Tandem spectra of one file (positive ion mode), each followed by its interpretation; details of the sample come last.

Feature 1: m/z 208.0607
mz:84.9596 int:2 / mz:105.0354 int:2 / mz:116.0499 int:5 <C8H6N+ (C2H4O4 lost)> / mz:143.9995 int:4 / mz:144.0442 int:20 <C9H6NO+ (CH2O2 + H2O lost)> / mz:144.1402 int:1 / mz:148.0263 int:2 / mz:148.0440 int:2 / mz:149.0579 int:2 / mz:161.0488 int:2 / mz:162.0549 int:100 <C9H8NO2+ (CH2O2 lost)> / mz:163.0610 int:4 / mz:166.1169 int:2 / mz:177.0412 int:2 / mz:185.9697 int:2 / mz:186.9831 int:2 / mz:190.0508 int:34 <C10H8NO3+ (H2O lost)> / mz:191.0551 int:5 / mz:196.1215 int:2 / mz:203.0131 int:2 / mz:208.0576 int:28
-> Ion C10H10NO4+, likely [M+H]+ of C10H9NO4; structure open. Confidence 0.96. Observed at 43 s.
Ranked candidates for C10H9NO4 [M+H]+: 0.08 2-(6-hydroxy-2-oxo-1,3-dihydroindol-3-yl)acetic acid, O=C(O)CC1C(=O)Nc2cc(O)ccc21; 0.07 2-(7-hydroxy-2-oxo-1,3-dihydroindol-3-yl)acetic acid, O=C(O)CC1C(=O)Nc2c(O)cccc21; 0.05 2-(5-hydroxy-2-oxo-1,3-dihydroindol-3-yl)acetic acid, O=C(O)CC1C(=O)Nc2ccc(O)cc21 (in silico); 0.80 not listed

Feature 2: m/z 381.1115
mz:95.9172 int:2 / mz:119.9712 int:8 / mz:122.0945 int:52 <C6H13NNa+> / mz:123.1035 int:3 / mz:135.9433 int:2 / mz:140.1058 int:6 <C6H15NNaO+> / mz:167.1185 int:2 / mz:177.1293 int:2 / mz:201.9959 int:2 / mz:202.0506 int:100 / mz:203.0531 int:14 / mz:220.0597 int:21 / mz:221.0611 int:4 / mz:225.0382 int:2 / mz:277.0471 int:2 / mz:298.9846 int:2 / mz:301.1561 int:3 / mz:338.8817 int:2 / mz:364.0798 int:3 / mz:365.3500 int:3 / mz:373.2271 int:2 / mz:374.0817 int:2
-> Ion formula C12H26N2NaO6S2+; adduct and structure open. Class: Organic sulfuric acids and derivatives. Confidence 0.96. Observed at 51 s.

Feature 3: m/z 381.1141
mz:119.9737 int:7 / mz:121.0857 int:2 / mz:122.0942 int:54 <C6H13NNa+> / mz:123.0966 int:4 / mz:136.0635 int:2 / mz:140.1064 int:5 <C8H14NO+> / mz:140.9897 int:2 / mz:151.1415 int:2 / mz:170.0602 int:2 / mz:174.0447 int:2 / mz:189.9024 int:2 / mz:202.0514 int:100 / mz:203.0532 int:4 / mz:204.0479 int:5 / mz:205.0468 int:2 / mz:220.0613 int:41 <C6H15NNaO4S+> / mz:275.0945 int:2 / mz:301.1606 int:2 / mz:313.2118 int:2 / mz:325.8794 int:2 / mz:360.7145 int:3 / mz:370.9889 int:2
-> Ion formula C12H26N2NaO6S2+; adduct and structure open. Class: Organic sulfuric acids and derivatives. Confidence 0.96. Observed at 51 s.

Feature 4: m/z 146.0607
mz:119.0668 int:5 / mz:120.1292 int:3 / mz:122.0183 int:9 / mz:124.0136 int:5 / mz:127.0407 int:3 / mz:128.0496 int:30 <C9H6N+ (H2O lost)> / mz:132.9588 int:3 / mz:146.0604 int:100 <C9H8NO+ precursor>
-> Ion formula C9H8NO+; adduct and structure open. Possibly formed in the source. Confidence 1.00. Observed at 130 s.

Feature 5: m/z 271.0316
mz:92.0502 int:12 <C6H6N+ from *c1ccc(N)cc1> / mz:105.0688 int:1 / mz:107.0844 int:1 / mz:108.0448 int:14 <C6H6NO+> / mz:115.0198 int:2 / mz:116.0279 int:6 <C3H6N3S+> / mz:133.1039 int:1 / mz:155.9630 int:1 / mz:156.0116 int:100 <C6H6NO2S+ from *S(=O)(=O)c1ccc(N)cc1> / mz:157.0148 int:10 / mz:158.0125 int:3 / mz:177.9736 int:2 / mz:205.1624 int:1 / mz:269.1768 int:5 / mz:271.0314 int:41 <C9H11N4O2S2+ precursor>
-> [M+H]+, C9H10N4O2S2, Cc1nnc(NS(=O)(=O)c2ccc(N)cc2)s1, sulfamethizole [level 2]. Compound class: Benzenoids > Benzene and substituted derivatives. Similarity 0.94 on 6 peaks. Observed at 131 s.

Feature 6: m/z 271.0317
mz:92.0505 int:9 <C6H6N+ from *c1ccc(N)cc1> / mz:93.0535 int:1 / mz:108.0449 int:15 <C6H6NO+> / mz:109.0497 int:1 / mz:110.0611 int:1 / mz:116.0277 int:4 <C3H6N3S+> / mz:120.0561 int:1 / mz:156.0114 int:100 <C6H6NO2S+ from *S(=O)(=O)c1ccc(N)cc1> / mz:157.0143 int:7 / mz:158.0050 int:2 / mz:271.0319 int:48 <C9H11N4O2S2+ precursor>
-> Putatively sulfamethizole (C9H10N4O2S2, [M+H]+): Cc1nnc(NS(=O)(=O)c2ccc(N)cc2)s1. Belongs to Benzenoids > Benzene and substituted derivatives. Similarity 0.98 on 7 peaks. Observed at 133 s.

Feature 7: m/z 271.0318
mz:92.0507 int:12 <C6H6N+ from *c1ccc(N)cc1> / mz:108.0446 int:16 <C6H6NO+> / mz:109.0486 int:1 / mz:110.0600 int:1 / mz:116.0280 int:4 <C3H6N3S+> / mz:156.0114 int:100 <C6H6NO2S+ from *S(=O)(=O)c1ccc(N)cc1> / mz:157.0130 int:7 / mz:158.0082 int:2 <C6H8NS2+> / mz:271.0315 int:46 <C9H11N4O2S2+ precursor>
-> Neutral formula C9H10N4O2S2 ([M+H]+); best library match sulfamethizole, SMILES S(=O)(=O)(Nc1nnc(C)s1)c1ccc(N)cc1. Belongs to Benzene and substituted derivatives. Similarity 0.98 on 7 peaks. Observed at 134 s.

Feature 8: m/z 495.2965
mz:129.1412 int:2 / mz:155.1172 int:3 <C8H15N2O+> / mz:211.0745 int:2 <C14H11O2+> / mz:225.0890 int:11 / mz:226.0949 int:3 / mz:229.2068 int:1 / mz:230.2063 int:1 / mz:253.0846 int:6 / mz:324.1711 int:1 <C19H22N3O2+> / mz:326.1825 int:1 / mz:350.1362 int:1 <C21H20NO4+> / mz:350.1720 int:2 / mz:351.1815 int:1 <C20H23N4O2+> / mz:421.2120 int:2 <C25H29N2O4+ (C3H10N2 lost)> / mz:433.3334 int:1 / mz:452.2515 int:3 <C26H34N3O4+ (C2H5N lost)> / mz:453.2524 int:1 / mz:466.2725 int:10 <C27H36N3O4+ (CH3N lost)> / mz:467.2685 int:5 <C26H35N4O4+ (C2H4 lost)> / mz:478.2690 int:4 <C28H36N3O4+ (NH3 lost)> / mz:479.2680 int:1 <C27H35N4O4+ (CH4 lost)> / mz:495.2963 int:100 <C28H39N4O4+ precursor>
-> Ion C28H39N4O4+, likely [M+H]+ of C28H38N4O4; structure open. Confidence 0.94. Observed at 139 s.
Ranked candidates for C28H38N4O4 [M+H]+: 0.08 O=C1CC2NCCCNCCCCN(CCCN1)C(=O)CCc1ccc(O)c(c1)Oc1ccc2cc1 (in silico); 0.03 O=C1CC2NCCCNCCCCN(CCCN1)C(=O)C(Cc1ccc(O)cc1)c1cc2ccc1O (in silico); 0.89 not listed

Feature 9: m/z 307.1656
mz:122.0607 int:5 <C7H8NO+> / mz:123.0653 int:2 / mz:124.0791 int:2 / mz:126.0865 int:6 / mz:127.1076 int:2 / mz:130.0683 int:2 / mz:136.0749 int:23 <C8H10NO+> / mz:137.0788 int:2 / mz:138.0905 int:43 <C8H12NO+> / mz:139.0965 int:3 / mz:152.0700 int:15 <C8H10NO2+> / mz:164.0708 int:100 <C9H10NO2+> / mz:165.0178 int:2 / mz:165.0724 int:4 / mz:170.0821 int:11 <C8H12NO3+> / mz:182.0814 int:38 <C9H12NO3+> / mz:228.9978 int:2 / mz:263.9066 int:2 / mz:287.1389 int:2 / mz:289.1528 int:13 <C16H21N2O3+ (H2O lost)> / mz:290.1630 int:2 / mz:307.1644 int:32 <C16H23N2O4+ precursor>
-> Ion formula C16H23N2O4+; adduct and structure open. Confidence 0.99. Observed at 166 s.

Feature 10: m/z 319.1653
mz:124.0766 int:5 <C7H10NO+> / mz:132.0829 int:3 / mz:134.0603 int:10 <C8H8NO+> / mz:148.0756 int:71 <C9H10NO+> / mz:149.0794 int:7 / mz:166.0865 int:100 <C9H12NO2+> / mz:167.0912 int:5 / mz:176.0705 int:12 <C10H10NO2+> / mz:178.0856 int:3 / mz:194.0811 int:71 <C10H12NO3+> / mz:195.0872 int:5 / mz:256.0956 int:4 / mz:258.1131 int:4 <C15H16NO3+ (C2H7NO lost)> / mz:259.1457 int:8 <C15H19N2O2+ (C2H4O2 lost)> / mz:273.1585 int:23 <C16H21N2O2+ (CH2O2 lost)> / mz:274.1649 int:5 / mz:291.1719 int:22 <C16H23N2O3+ (CO lost)> / mz:292.1741 int:3 / mz:301.1539 int:57 <C17H21N2O3+ (H2O lost)> / mz:302.1569 int:12 / mz:304.1151 int:5 / mz:319.1651 int:44 <C17H23N2O4+ precursor>
-> Ion C17H23N2O4+, likely [M+H]+ of C17H22N2O4; structure open. Confidence 0.95. Observed at 193 s.

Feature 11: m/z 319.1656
mz:124.0779 int:4 / mz:134.0614 int:13 / mz:138.0900 int:6 / mz:148.0759 int:54 <C9H10NO+> / mz:149.0806 int:7 / mz:166.0865 int:100 <C9H12NO2+> / mz:167.0909 int:6 / mz:176.0688 int:7 / mz:190.0878 int:11 <C11H12NO2+> / mz:194.0798 int:59 <C10H12NO3+> / mz:195.0849 int:5 / mz:202.1290 int:7 / mz:230.1185 int:5 <C14H16NO2+ (C3H7NO2 lost)> / mz:258.1093 int:18 / mz:273.1584 int:27 <C16H21N2O2+ (CH2O2 lost)> / mz:286.1064 int:7 / mz:289.1566 int:4 <C16H21N2O3+ (CH2O lost)> / mz:291.1713 int:24 <C16H23N2O3+ (CO lost)> / mz:301.1563 int:71 <C17H21N2O3+ (H2O lost)> / mz:302.1585 int:11 / mz:304.1163 int:15 / mz:319.1666 int:50 <C17H23N2O4+ precursor>
-> Ion C17H23N2O4+, likely [M+H]+ of C17H22N2O4; structure open. Confidence 0.93. Observed at 194 s.

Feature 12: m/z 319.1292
mz:124.0745 int:11 <C7H10NO+> / mz:134.0583 int:9 / mz:148.0764 int:57 <C9H10NO+> / mz:162.0559 int:15 <C9H8NO2+> / mz:166.0848 int:38 / mz:188.0695 int:17 <C11H10NO2+> / mz:194.0819 int:58 <C10H12NO3+> / mz:214.0870 int:26 <C13H12NO2+> / mz:228.1015 int:34 <C14H14NO2+ (C2H5NO3 lost)> / mz:255.1132 int:9 <C15H15N2O2+ (CH2O2 + H2O lost)> / mz:256.0959 int:83 <C15H14NO3+ (CH5NO2 lost)> / mz:257.1013 int:12 / mz:273.1189 int:7 / mz:273.1613 int:14 / mz:274.1076 int:12 <C15H16NO4+ (CH3NO lost)> / mz:284.0933 int:37 <C16H14NO4+ (H2O + NH3 lost)> / mz:285.0960 int:14 / mz:301.1523 int:21 / mz:302.1035 int:100 <C16H16NO5+ (NH3 lost)> / mz:302.1567 int:10 / mz:303.1096 int:17 / mz:319.1300 int:53 <C16H19N2O5+ precursor>
-> Ion formula probably C16H19N2O5+. Confidence 0.59. Observed at 197 s.

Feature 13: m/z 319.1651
mz:124.0761 int:6 <C7H10NO+> / mz:134.0589 int:12 <C8H8NO+> / mz:136.0754 int:4 / mz:148.0758 int:87 <C9H10NO+> / mz:149.0774 int:10 / mz:166.0859 int:100 <C9H12NO2+> / mz:167.0906 int:10 / mz:176.0707 int:9 <C10H10NO2+> / mz:178.0824 int:5 / mz:188.0717 int:6 <C11H10NO2+> / mz:194.0805 int:87 <C10H12NO3+> / mz:195.0847 int:10 / mz:256.1002 int:10 / mz:273.1595 int:33 <C16H21N2O2+ (CH2O2 lost)> / mz:274.1686 int:7 / mz:284.0890 int:5 / mz:291.1694 int:18 <C16H23N2O3+ (CO lost)> / mz:301.1091 int:4 / mz:301.1537 int:54 <C17H21N2O3+ (H2O lost)> / mz:302.1014 int:13 / mz:302.1589 int:15 / mz:319.1641 int:39 <C17H23N2O4+ precursor>
-> Ion C17H23N2O4+, likely [M+H]+ of C17H22N2O4; structure open. Confidence 0.95. Observed at 198 s.

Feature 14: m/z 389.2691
mz:121.1037 int:5 / mz:145.1006 int:8 <C11H13+> / mz:147.1169 int:8 <C11H15+> / mz:157.0987 int:4 / mz:183.1199 int:5 / mz:197.1281 int:9 / mz:199.1457 int:5 / mz:209.1315 int:5 <C16H17+> / mz:211.1479 int:11 <C16H19+> / mz:229.1573 int:4 <C16H21O+> / mz:237.1681 int:5 / mz:252.1856 int:5 / mz:253.1927 int:4 / mz:299.1957 int:4 / mz:335.2386 int:16 <C24H31O+ (3 H2O lost)> / mz:353.2481 int:79 <C24H33O2+ (2 H2O lost)> / mz:354.2491 int:13 / mz:355.2499 int:5 / mz:371.2594 int:100 <C24H35O3+ (H2O lost)> / mz:372.2589 int:16 / mz:387.2292 int:5 / mz:389.2648 int:23 <C24H37O4+ precursor>
-> Ion formula C24H37O4+; adduct and structure open. Class: Steroids and steroid derivatives. Confidence 1.00. Observed at 216 s.

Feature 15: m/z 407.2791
mz:145.1035 int:21 / mz:147.1189 int:6 / mz:157.1018 int:8 <C12H13+> / mz:159.1171 int:10 <C12H15+> / mz:161.1332 int:13 <C12H17+> / mz:189.1280 int:7 <C13H17O+> / mz:203.1110 int:7 / mz:205.1213 int:8 <C13H17O2+> / mz:209.0900 int:6 / mz:211.1466 int:7 <C16H19+> / mz:231.1389 int:6 <C15H19O2+> / mz:245.1525 int:6 <C16H21O2+> / mz:307.2386 int:18 / mz:325.2512 int:20 <C23H33O+ (CH6O4 lost)> / mz:335.2486 int:12 / mz:339.2144 int:8 <C19H31O5+ (C5H8 lost)> / mz:353.2479 int:100 <C24H33O2+ (3 H2O lost)> / mz:354.2498 int:20 / mz:371.2599 int:43 <C24H35O3+ (2 H2O lost)> / mz:372.2661 int:16 / mz:389.2752 int:16 / mz:407.2806 int:27 <C24H39O5+ precursor>
-> Ion formula C24H39O5+; adduct and structure open. Class: Steroids and steroid derivatives. Confidence 1.00. Observed at 216 s.

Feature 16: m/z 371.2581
mz:86.0988 int:9 / mz:119.0878 int:6 / mz:121.0652 int:6 <C8H9O+> / mz:121.1007 int:9 <C9H13+> / mz:129.1070 int:6 / mz:147.1230 int:5 / mz:183.1139 int:6 / mz:196.1252 int:6 / mz:211.1528 int:11 / mz:237.1621 int:6 <C18H21+> / mz:245.9427 int:5 / mz:251.1834 int:7 / mz:317.2125 int:6 <C20H29O3+ (C4H6 lost)> / mz:327.2412 int:7 / mz:335.2294 int:17 / mz:338.0061 int:6 / mz:338.9966 int:8 / mz:349.0029 int:15 / mz:353.2473 int:100 <C24H33O2+ (H2O lost)> / mz:354.2492 int:28 / mz:355.2676 int:6 / mz:371.2570 int:97 <C24H35O3+ precursor>
-> Ion formula C24H35O3+; adduct and structure open. Confidence 0.95. Observed at 218 s.

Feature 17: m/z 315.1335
mz:105.0325 int:8 <C7H5O+> / mz:148.0411 int:11 / mz:149.0597 int:100 <C9H9O2+> / mz:149.0827 int:8 / mz:179.0697 int:7 <C10H11O3+> / mz:193.0728 int:6 / mz:210.0950 int:10 / mz:212.0951 int:8 / mz:227.1185 int:39 <C14H15N2O+ (C3H4O3 lost)> / mz:237.0678 int:7 <C14H9N2O2+ (C3H10O2 lost)> / mz:241.1310 int:7 / mz:252.9490 int:8 / mz:255.1158 int:28 / mz:263.1936 int:8 / mz:272.1175 int:7 / mz:272.1552 int:7 / mz:287.1391 int:28 <C16H19N2O3+ (CO lost)> / mz:290.1124 int:8 / mz:294.1142 int:8 / mz:297.1174 int:10 / mz:299.1391 int:25 / mz:313.2156 int:13
-> Ion C17H19N2O4+, likely [M+H]+ of C17H18N2O4; structure open. Confidence 0.95. Observed at 230 s.

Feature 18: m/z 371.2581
mz:131.0833 int:9 / mz:133.1016 int:15 <C10H13+> / mz:138.0974 int:9 / mz:157.1052 int:21 / mz:159.1170 int:16 <C12H15+> / mz:175.1123 int:25 <C12H15O+> / mz:183.1180 int:11 <C14H15+> / mz:199.1468 int:13 <C15H19+> / mz:209.1328 int:11 <C16H17+> / mz:211.1473 int:20 <C16H19+> / mz:225.1639 int:9 <C17H21+> / mz:247.9338 int:23 / mz:252.1858 int:11 / mz:262.1745 int:12 / mz:335.2404 int:21 / mz:339.0007 int:12 / mz:348.0021 int:13 / mz:349.0000 int:17 / mz:353.2493 int:93 <C24H33O2+ (H2O lost)> / mz:354.2493 int:30 / mz:358.0121 int:13 / mz:371.2549 int:100 <C24H35O3+ precursor>
-> Ion formula C24H35O3+; adduct and structure open. Confidence 0.99. Observed at 230 s.

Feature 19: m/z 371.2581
mz:143.0851 int:6 <C11H11+> / mz:145.1010 int:7 <C11H13+> / mz:157.0991 int:6 / mz:159.1157 int:13 <C12H15+> / mz:169.1009 int:9 <C13H13+> / mz:183.1180 int:7 <C14H15+> / mz:185.1372 int:4 / mz:197.1338 int:4 <C15H17+> / mz:199.1469 int:6 <C15H19+> / mz:211.1469 int:10 <C16H19+> / mz:225.1602 int:6 / mz:237.1655 int:8 <C18H21+> / mz:245.1513 int:8 / mz:252.1866 int:5 / mz:271.1694 int:5 <C18H23O2+> / mz:335.2368 int:36 <C24H31O+ (2 H2O lost)> / mz:336.2354 int:5 / mz:349.0063 int:9 / mz:353.2468 int:100 <C24H33O2+ (H2O lost)> / mz:354.2527 int:28 / mz:358.0152 int:4 / mz:371.2569 int:84 <C24H35O3+ precursor>
-> Ion formula C24H35O3+; adduct and structure open. Class: Steroids and steroid derivatives. Confidence 1.00. Observed at 231 s.

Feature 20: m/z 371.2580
mz:81.0700 int:5 <C6H9+> / mz:109.1006 int:6 <C8H13+> / mz:121.0645 int:7 <C8H9O+> / mz:147.1171 int:9 <C11H15+> / mz:157.1024 int:8 <C12H13+> / mz:159.1152 int:7 / mz:196.1200 int:6 / mz:199.1441 int:8 / mz:211.1469 int:7 <C16H19+> / mz:247.1694 int:6 <C16H23O2+> / mz:271.1707 int:13 <C18H23O2+> / mz:287.1986 int:6 <C19H27O2+ (C5H8O lost)> / mz:317.2262 int:6 <C24H29+ (3 H2O lost)> / mz:335.2337 int:30 / mz:336.2350 int:7 / mz:337.2525 int:8 / mz:338.9954 int:6 / mz:349.0015 int:11 / mz:353.2479 int:100 <C24H33O2+ (H2O lost)> / mz:354.2509 int:19 / mz:355.2684 int:10 / mz:371.2571 int:83 <C24H35O3+ precursor>
-> Ion formula C24H35O3+; adduct and structure open. Confidence 0.97. Observed at 232 s.

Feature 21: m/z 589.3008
mz:211.1231 int:4 <C14H15N2+> / mz:299.1385 int:8 <C17H19N2O3+> / mz:333.1869 int:10 <C23H25O2+> / mz:343.1642 int:53 <C19H23N2O4+> / mz:344.1697 int:20 / mz:346.1925 int:16 <C22H24N3O+> / mz:347.1970 int:7 / mz:348.2054 int:10 <C22H26N3O+> / mz:390.1796 int:4 <C23H24N3O3+> / mz:392.1967 int:6 <C23H26N3O3+> / mz:405.2035 int:4 / mz:406.2119 int:11 <C24H28N3O3+> / mz:407.2181 int:4 / mz:421.2363 int:6 / mz:463.2060 int:6 / mz:464.2169 int:41 <C26H30N3O5+> / mz:465.2251 int:33 <C28H33O6+> / mz:466.2314 int:16 / mz:467.2333 int:7 / mz:529.2184 int:5 / mz:587.2847 int:22 / mz:589.3010 int:100 <C33H41N4O6+ precursor>
-> Ion C33H41N4O6+, likely [M+H]+ of C33H40N4O6; structure open. Class: Tetrapyrroles and derivatives. Confidence 0.96. Observed at 241 s.
Ranked candidates for C33H40N4O6 [M+H]+: 0.12 CC=C1C(=Cc2[nH]c(C=C3N=C(CC4NC(=O)C(CC)=C4C)C(C)=C3CCC(=O)O)c(CCC(=O)O)c2C)NC(=O)C1C (in silico); 0.88 not listed

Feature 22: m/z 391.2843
mz:110.0605 int:8 / mz:133.0998 int:12 / mz:185.1320 int:9 <C14H17+> / mz:189.1651 int:11 <C14H21+> / mz:193.1227 int:9 <C12H17O2+> / mz:213.1627 int:8 <C16H21+> / mz:215.1808 int:9 <C16H23+> / mz:273.1812 int:14 / mz:310.2591 int:8 / mz:327.2590 int:7 / mz:337.2559 int:10 / mz:343.1597 int:11 / mz:350.8528 int:8 / mz:354.2448 int:8 / mz:355.1931 int:8 / mz:355.2640 int:100 <C24H35O2+ (2 H2O lost)> / mz:356.2048 int:8 / mz:356.2692 int:23 / mz:371.2493 int:9 / mz:373.2711 int:22 <C24H37O3+ (H2O lost)> / mz:374.2747 int:9 / mz:389.2739 int:7
-> Ion formula C24H39O4+; adduct and structure open. Class: Steroids and steroid derivatives. Confidence 1.00. Observed at 241 s.

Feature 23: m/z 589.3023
mz:299.1399 int:4 <C17H19N2O3+> / mz:333.1852 int:13 <C23H25O2+> / mz:343.1649 int:40 <C19H23N2O4+> / mz:344.1687 int:11 / mz:346.1922 int:24 <C22H24N3O+> / mz:347.1923 int:7 <C14H27N4O6+> / mz:348.2060 int:10 <C22H26N3O+> / mz:349.2113 int:5 / mz:392.1959 int:5 <C23H26N3O3+> / mz:404.1965 int:4 <C24H26N3O3+> / mz:405.2047 int:9 / mz:406.2130 int:13 <C24H28N3O3+> / mz:407.2216 int:4 / mz:421.2293 int:9 <C29H29N2O+> / mz:462.1991 int:6 <C26H28N3O5+> / mz:463.2060 int:6 / mz:464.2176 int:36 <C26H30N3O5+> / mz:465.2257 int:32 <C28H33O6+> / mz:466.2285 int:14 / mz:467.2343 int:6 / mz:587.2908 int:13 / mz:589.3013 int:100 <C33H41N4O6+ precursor>
-> Ion C33H41N4O6+, likely [M+H]+ of C33H40N4O6; structure open. Class: Tetrapyrroles and derivatives. Confidence 0.97. Observed at 242 s.
Ranked candidates for C33H40N4O6 [M+H]+: 0.12 CC=C1C(=Cc2[nH]c(C=C3N=C(CC4NC(=O)C(CC)=C4C)C(C)=C3CCC(=O)O)c(CCC(=O)O)c2C)NC(=O)C1C (in silico); 0.88 not listed

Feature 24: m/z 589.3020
mz:211.1239 int:3 <C14H15N2+> / mz:299.1404 int:5 <C17H19N2O3+> / mz:301.1499 int:3 <C12H21N4O5+> / mz:333.1831 int:15 / mz:334.1898 int:3 <C21H24N3O+> / mz:343.1654 int:22 <C19H23N2O4+> / mz:344.1730 int:5 / mz:346.1914 int:19 <C22H24N3O+> / mz:347.1962 int:8 / mz:348.2042 int:10 / mz:392.1961 int:6 <C23H26N3O3+> / mz:405.1998 int:3 <C21H29N2O6+> / mz:406.2124 int:10 <C24H28N3O3+> / mz:421.2382 int:8 / mz:422.2382 int:3 / mz:462.2049 int:4 / mz:464.2179 int:32 <C26H30N3O5+> / mz:465.2252 int:31 <C28H33O6+> / mz:466.2268 int:13 / mz:467.2338 int:7 <C30H31N2O3+> / mz:587.2905 int:11 / mz:589.3022 int:100 <C33H41N4O6+ precursor>
-> Ion C33H41N4O6+, likely [M+H]+ of C33H40N4O6; structure open. Class: Tetrapyrroles and derivatives. Confidence 0.97. Observed at 243 s.
Ranked candidates for C33H40N4O6 [M+H]+: 0.12 CC=C1C(=Cc2[nH]c(C=C3N=C(CC4NC(=O)C(CC)=C4C)C(C)=C3CCC(=O)O)c(CCC(=O)O)c2C)NC(=O)C1C (in silico); 0.88 not listed

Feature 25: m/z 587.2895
mz:299.1386 int:13 <C17H19N2O3+> / mz:332.1739 int:7 / mz:333.1856 int:36 <C23H25O2+> / mz:334.1909 int:10 / mz:343.1646 int:26 <C19H23N2O4+> / mz:344.1732 int:15 / mz:346.1924 int:52 <C22H24N3O+> / mz:347.1936 int:18 / mz:348.2085 int:13 <C22H26N3O+> / mz:349.2083 int:7 <C14H29N4O6+> / mz:386.1882 int:9 <C24H24N3O2+> / mz:392.1979 int:14 <C23H26N3O3+> / mz:404.1958 int:10 <C24H26N3O3+> / mz:406.2132 int:33 <C24H28N3O3+> / mz:421.2369 int:12 / mz:462.2034 int:23 / mz:463.2110 int:23 <C28H31O6+> / mz:464.2176 int:100 <C26H30N3O5+> / mz:465.2227 int:53 / mz:466.2309 int:19 <C26H32N3O5+> / mz:467.2394 int:7 <C28H35O6+> / mz:587.2869 int:35 <C33H39N4O6+ precursor>
-> Ion C33H39N4O6+, likely [M+H]+ of C33H38N4O6; structure open. Class: Tetrapyrroles and derivatives. Confidence 0.90. Observed at 248 s.
Ranked candidates for C33H38N4O6 [M+H]+: 0.45 C=CC1=C(C)C(Cc2[nH]c(C=c3[nH]c(=CC4=NC(=O)C(C)C4=CC)c(C)c3CCC(=O)O)c(CCC(=O)O)c2C)NC1=O; 0.55 not listed

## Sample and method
Organism or sample type: Homo sapiens
Instrument: impact
Sample metadata: clinical group: healthy; time: day 24; method: C18 reverse phase, ESI positive, Maxis Impact HD; material: feces; extract: ethanol-water (9:1)
Dataset: Malawi Legume Study
Tags: Stool, metabolomics
